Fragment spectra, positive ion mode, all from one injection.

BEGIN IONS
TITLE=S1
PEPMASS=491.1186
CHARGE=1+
55.0555 5
67.0554 3
69.0346 2
83.0501 47 C5H7O+
85.0293 100 C4H5O2+
96.8586 3
96.8640 3
111.0448 29 C6H7O2+
127.0399 7 C6H7O3+
129.0551 22 C6H9O3+
171.0656 98 C8H11O4+
189.0763 30 C8H13O5+
303.0490 11
327.0518 4 C17H11O7+
345.0618 4 C17H13O8+
387.0715 3
END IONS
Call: Ion formula C23H23O12+; adduct and structure open. Class: Flavonoids. (p = 0.98).

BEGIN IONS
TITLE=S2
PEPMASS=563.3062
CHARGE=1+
67.0553 10 C5H7+
69.0345 12 C4H5O+
69.0710 6 C5H9+
71.0502 11 C4H7O+
79.0553 7 C6H7+
81.0708 47 C6H9+
85.0294 100 C4H5O2+
91.0550 7 C7H7+
93.0708 23 C7H9+
95.0863 40 C7H11+
96.8593 13
96.8660 5
97.0293 24 C5H5O2+
105.0707 29 C8H9+
107.0863 51 C8H11+
109.0295 9 C6H5O2+
109.1019 37 C8H13+
119.0862 46 C9H11+
121.1017 17 C9H13+
123.1175 24 C9H15+
125.0967 11 C8H13O+
127.0395 31 C6H7O3+
127.1124 25 C8H15O+
133.1017 44 C10H13+
135.1173 79 C10H15+
137.1333 8 C10H17+
143.1071 42 C8H15O2+
145.0500 45 C6H9O4+
147.1171 33 C11H15+
149.1329 11 C11H17+
159.1179 6 C12H15+
161.1330 19 C12H17+
163.0600 11
175.1489 7 C13H19+
203.1801 96 C15H23+
221.1908 73 C15H25O+
END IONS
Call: Ion formula C27H47O12+; adduct and structure open. (p = 1.00).

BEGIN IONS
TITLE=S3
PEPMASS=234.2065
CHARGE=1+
56.0506 5 C3H6N+
57.0709 3 C4H9+
58.0662 4 C3H8N+
60.0455 1
71.0865 2 C5H11+
74.0610 8 C3H8NO+
86.0608 1
88.0765 8 C4H10NO+
96.8598 1
118.0869 3 C5H12NO2+
122.0818 7 C4H12NO3+
186.1857 42 C11H24NO+ (loss of CH4O2)
216.1966 2
234.2069 100 precursor
END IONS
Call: Ion formula C12H28NO3+; adduct and structure open. Class: Organonitrogen compounds. (p = 0.99).

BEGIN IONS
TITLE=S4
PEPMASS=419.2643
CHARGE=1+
55.0556 5
69.0712 6 C5H9+
71.0503 11 C4H7O+
79.0555 7 C6H7+
81.0709 53 C6H9+
83.0867 5 C6H11+
85.0295 4
93.0707 18 C7H9+
95.0864 18 C7H11+
96.8578 2
96.8634 5
97.1023 2
99.0815 5 C6H11O+
105.0707 13 C8H9+
107.0864 31 C8H11+
109.1019 24 C8H13+
119.0861 30 C9H11+
121.1023 7 C9H13+
123.1174 17 C9H15+
125.0969 9 C8H13O+
127.1124 17 C8H15O+
133.1019 30 C10H13+
135.1174 100 C10H15+
137.1333 5 C10H17+
143.1073 38 C8H15O2+
147.1174 19 C11H15+
149.1335 6 C11H17+
157.1232 4 C9H17O2+
161.1332 17 C12H17+
163.1483 6 C12H19+
203.1804 60 C15H23+
221.1908 81 C15H25O+
221.2129 3
239.2017 14 C15H27O2+
257.2112 2
END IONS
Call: Ion C21H39O8+, likely [M+H]+ of C21H38O8; structure open. (p = 0.95).

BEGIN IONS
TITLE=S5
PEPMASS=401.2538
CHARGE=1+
55.0553 13 C4H7+
67.0554 10 C5H7+
69.0708 15 C5H9+
71.0500 15 C4H7O+
79.0552 9 C6H7+
81.0708 55 C6H9+
83.0865 14 C6H11+
85.0294 15 C4H5O2+
93.0708 31 C7H9+
95.0864 48 C7H11+
96.8608 10
97.1021 10 C7H13+
99.0815 8 C6H11O+
105.0706 20 C8H9+
107.0861 55 C8H11+
109.1020 45 C8H13+
119.0861 33 C9H11+
121.1018 28 C9H13+
123.1173 41 C9H15+
125.0965 26 C8H13O+
127.1124 18 C8H15O+
133.1018 35 C10H13+
135.1171 100 C10H15+
137.1328 17 C10H17+
143.1071 68 C8H15O2+
147.1173 29 C11H15+
149.1331 22 C11H17+
153.1281 9 C10H17O+
159.1173 11 C12H15+
161.1331 21 C12H17+
163.1489 10 C12H19+
203.1800 65 C15H23+
205.1955 18 C15H25+
221.1906 56 C15H25O+
365.2343 10 C21H33O5+ (loss of 2 H2O)
383.2445 16 C21H35O6+ (loss of H2O)
END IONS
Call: Ion C21H37O7+, likely [M+H]+ of C21H36O7; structure open. (p = 0.75).

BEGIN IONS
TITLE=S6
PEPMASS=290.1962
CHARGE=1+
96.8612 36
111.0813 19 C7H11O+
153.0917 10 C9H13O2+
169.0866 49
185.1185 11 C10H17O3+
195.1022 86 C11H15O3+ (loss of C3H13NO2)
227.1284 100 C12H19O4+ (loss of C2H9NO)
END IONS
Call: Ion C14H28NO5+, likely [M+NH4]+ of C14H24O5; structure open. (p = 0.98).

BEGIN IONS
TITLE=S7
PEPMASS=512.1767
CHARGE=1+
117.0341 3
135.0446 6 C8H7O2+
137.0965 4 C9H13O+
145.0288 7 C9H5O2+
163.0394 100 C9H7O3+
165.0915 4 C10H13O2+
END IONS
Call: Best ion formula, uncertain: C23H30NO12+. (p = 0.83).
Chance of each structure for C23H26O12 [M+NH4]+: 0.12 O=C(C=Cc1ccc(O)c(O)c1)OC1C(CO)OC(OCC(O)c2ccc(O)c(O)c2)C(O)C1O; 0.04 O=C(C=Cc1ccc(O)c(O)c1)OC1C(CO)OC(OCCc2cc(O)c(O)cc2O)C(O)C1O; 0.84 other

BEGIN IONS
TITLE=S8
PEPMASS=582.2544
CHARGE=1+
96.8631 7
161.0600 36 C10H9O2+
175.0758 15 C11H11O2+
219.1030 2
265.0871 11 C17H13O3+
293.1191 6 C19H17O3+
297.1141 2
311.1284 54 C19H19O4+
343.1548 100 C20H23O5+
343.1951 3
END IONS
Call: Ion C28H40NO12+, likely [M+NH4]+ of C28H36O12; structure open. (p = 0.98).

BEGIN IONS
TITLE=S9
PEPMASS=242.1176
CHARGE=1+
96.8641 3
183.1052 4
184.0768 4
185.0478 18 C11H7NO2+•
199.1000 3
200.0714 100 C12H10NO2+ (loss of C3H6)
214.1234 11 C14H16NO+ (loss of CO)
242.1190 3 precursor
END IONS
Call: Ion formula C15H16NO2+; adduct and structure open. (p = 0.97).

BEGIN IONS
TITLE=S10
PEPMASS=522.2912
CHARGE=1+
67.0554 5 C5H7+
69.0708 6 C5H9+
71.0503 11 C4H7O+
79.0553 7 C6H7+
81.0708 58 C6H9+
85.0294 10 C4H5O2+
87.0086 6 C3H3O3+
91.0553 5 C7H7+
93.0707 26 C7H9+
95.0813 4
95.0864 24 C7H11+
96.8592 20
97.0292 4 C5H5O2+
105.0193 15 C3H5O4+
105.0705 23 C8H9+
107.0862 36 C8H11+
109.1017 31 C8H13+
119.0862 64 C9H11+
121.1019 6 C9H13+
123.1177 17 C9H15+
127.0401 8 C6H7O3+
127.1122 29 C8H15O+
133.1018 38 C10H13+
135.1173 100 C10H15+
137.1335 5 C10H17+
143.1069 21 C8H15O2+
147.1171 28 C11H15+
149.1334 10 C11H17+
153.1282 8 C10H17O+
161.1335 15 C12H17+
163.0393 6 C9H7O3+
203.1800 75 C15H23+
221.1906 89 C15H25O+
231.0507 5 C9H11O7+
239.2009 4 C15H27O2+
249.0631 4 C9H13O8+
END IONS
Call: Ion C24H44NO11+, likely [M+NH4]+ of C24H40O11; structure open. (p = 0.95).

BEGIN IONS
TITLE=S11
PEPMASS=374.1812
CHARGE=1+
69.0347 3
85.0294 6 C4H5O2+
96.8624 18
103.0553 3
107.0500 4
134.8886 2
135.0812 5 C9H11O+
144.9843 2
145.0684 2
154.0630 21 C8H10O3+•
163.0758 33 C10H11O2+
174.2138 2
180.0792 7
195.1021 100 C11H15O3+
225.0056 2
END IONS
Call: Ion C17H28NO8+, likely [M+NH4]+ of C17H24O8; structure open. (p = 0.96).

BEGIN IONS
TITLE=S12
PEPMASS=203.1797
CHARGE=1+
55.0554 4 C4H7+
57.0711 1
67.0553 3 C5H7+
69.0710 8 C5H9+
79.0552 1
81.0709 11 C6H9+
83.0865 3 C6H11+
91.0550 3 C7H7+
93.0708 4 C7H9+
95.0864 18 C7H11+
96.8603 3
105.0707 29 C8H9+ (loss of C7H14)
107.0863 9 C8H11+ (loss of C7H12)
109.1020 14 C8H13+ (loss of C7H10)
119.0862 44 C9H11+ (loss of C6H12)
121.1019 11 C9H13+ (loss of C6H10)
123.1176 4 C9H15+ (loss of C6H8)
131.0863 1
133.1018 42 C10H13+ (loss of C5H10)
135.1174 5 C10H15+ (loss of C5H8)
145.1017 6 C11H13+ (loss of C4H10)
147.1174 49 C11H15+ (loss of C4H8)
159.1175 2 C12H15+ (loss of C3H8)
160.1252 5
161.1331 25 C12H17+ (loss of C3H6)
175.1488 5 C13H19+ (loss of C2H4)
203.1802 100 precursor
END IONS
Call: Ion formula C15H23+; adduct and structure open. (p = 1.00) May be an in-source fragment of S10.

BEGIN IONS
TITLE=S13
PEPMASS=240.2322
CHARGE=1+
55.0552 1 C4H7+
67.0552 2 C5H7+
69.0708 2 C5H9+
71.0500 1 C4H7O+
81.0708 4 C6H9+
83.0863 1 C6H11+
86.0973 3 C5H12N+
93.0707 1 C7H9+
95.0862 3 C7H11+
96.8618 1
97.1018 1 C7H13+
107.0860 1 C8H11+
109.1017 3 C8H13+
121.1016 2 C9H13+
123.1174 1 C9H15+
135.1170 2
149.1328 1
240.2326 100 precursor
END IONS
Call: Ion formula C15H30NO+; adduct and structure open. (p = 1.00).

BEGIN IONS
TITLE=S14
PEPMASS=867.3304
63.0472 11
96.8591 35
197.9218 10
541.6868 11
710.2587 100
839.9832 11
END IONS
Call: Unknown.

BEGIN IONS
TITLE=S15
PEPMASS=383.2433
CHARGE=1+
69.0347 22 C4H5O+
71.0505 31 C4H7O+
81.0344 22 C5H5O+
81.0709 51 C6H9+
85.0293 46 C4H5O2+
93.0710 39 C7H9+
95.0861 52 C7H11+
105.0708 47 C8H9+
107.0866 51 C8H11+
109.0655 21 C7H9O+
109.1019 55 C8H13+
119.0863 75 C9H11+
121.1018 62 C9H13+
123.1177 22 C9H15+
125.0969 27 C8H13O+
127.1123 52 C8H15O+
131.0866 36 C10H11+
133.1016 63 C10H13+
135.1172 45 C10H15+
143.0862 30 C11H11+
145.1021 41 C11H13+
147.1175 41 C11H15+
157.1024 27 C12H13+
159.1174 70 C12H15+
161.1337 36 C12H17+
171.1180 24 C13H15+
173.1334 21 C13H17+
189.1641 40 C14H21+
201.1650 28 C15H21+
203.1806 29 C15H23+
217.1080 25 C10H17O5+
311.2027 29 C21H27O2+ (loss of H8O4)
329.2127 26 C21H29O3+ (loss of 3 H2O)
347.2243 29 C21H31O4+ (loss of 2 H2O)
365.2346 47 C21H33O5+ (loss of H2O)
383.2434 100 precursor
END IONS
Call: Ion formula C21H35O6+; adduct and structure open. (p = 0.99).

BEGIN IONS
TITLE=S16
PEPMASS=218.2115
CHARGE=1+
57.0710 2 C4H9+
70.0661 4 C4H8N+
71.0865 2 C5H11+
88.0765 10 C4H10NO+
96.8618 2
102.0920 3 C5H12NO+
106.0869 6 C4H12NO2+
200.2015 6 C12H26NO+ (loss of H2O)
218.2120 100 precursor
END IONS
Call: Ion formula C12H28NO2+; adduct and structure open. Class: Organonitrogen compounds. (p = 1.00).

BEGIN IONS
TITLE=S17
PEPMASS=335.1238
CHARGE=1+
69.0709 98 C5H9+
79.0420 2
81.0706 2
96.8612 12
97.0658 14 C6H9O+
122.0606 2
138.0554 5 C7H8NO2+
140.0705 8 C7H10NO2+
150.0554 100 C8H8NO2+
166.0504 19 C8H8NO3+
172.1129 3
174.1287 5 C12H16N+
176.0351 4 C9H6NO3+
178.0488 2
190.1237 5 C12H16NO+
194.0454 3
200.1083 8 C13H14NO+
202.1240 6 C13H16NO+
216.1052 3
217.7842 2
218.1182 38 C13H16NO2+
228.1027 19 C14H14NO2+
234.1134 3
246.1131 33 C14H16NO3+ (loss of C2H3NO3)
257.7173 2
271.1077 3
272.0931 3
273.1235 3
287.1041 11 C15H15N2O4+ (loss of CH4O2)
289.1192 17 C15H17N2O4+ (loss of CH2O2)
299.1043 7 C16H15N2O4+ (loss of 2 H2O)
317.1136 49 C16H17N2O5+ (loss of H2O)
335.1245 91 precursor
END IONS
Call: Ion formula C16H19N2O6+; adduct and structure open. (p = 0.95).

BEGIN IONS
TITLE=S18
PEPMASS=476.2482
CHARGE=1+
71.0503 2
72.8805 3
81.0707 2
85.0293 11 C4H5O2+
93.0711 2
95.0866 6 C7H11+
96.8598 7
97.0296 5 C5H5O2+
99.0451 2
99.0816 5 C6H11O+
105.0193 6 C3H5O4+
105.0707 3
107.0865 4 C8H11+
119.0862 39 C9H11+
127.0400 6 C6H7O3+
133.1017 63 C10H13+
135.1175 11 C10H15+
159.0300 3
175.1487 100 C13H19+
193.1594 24 C13H21O+
211.1700 39 C13H23O2+
476.2532 3 precursor
END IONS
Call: Ion C22H38NO10+, likely [M+NH4]+ of C22H34O10; structure open. (p = 0.93).
Chance of each structure for C22H34O10 [M+NH4]+: 0.38 CC1=CC(=O)CC(C)(C)C1CCC(C)OC1OC(COC(=O)CC(=O)O)C(O)C(O)C1O; 0.04 CC(=O)CCC1=C(C)CC(OC2OC(COC(=O)CC(=O)O)C(O)C(O)C2O)CC1(C)C (in silico); 0.58 other
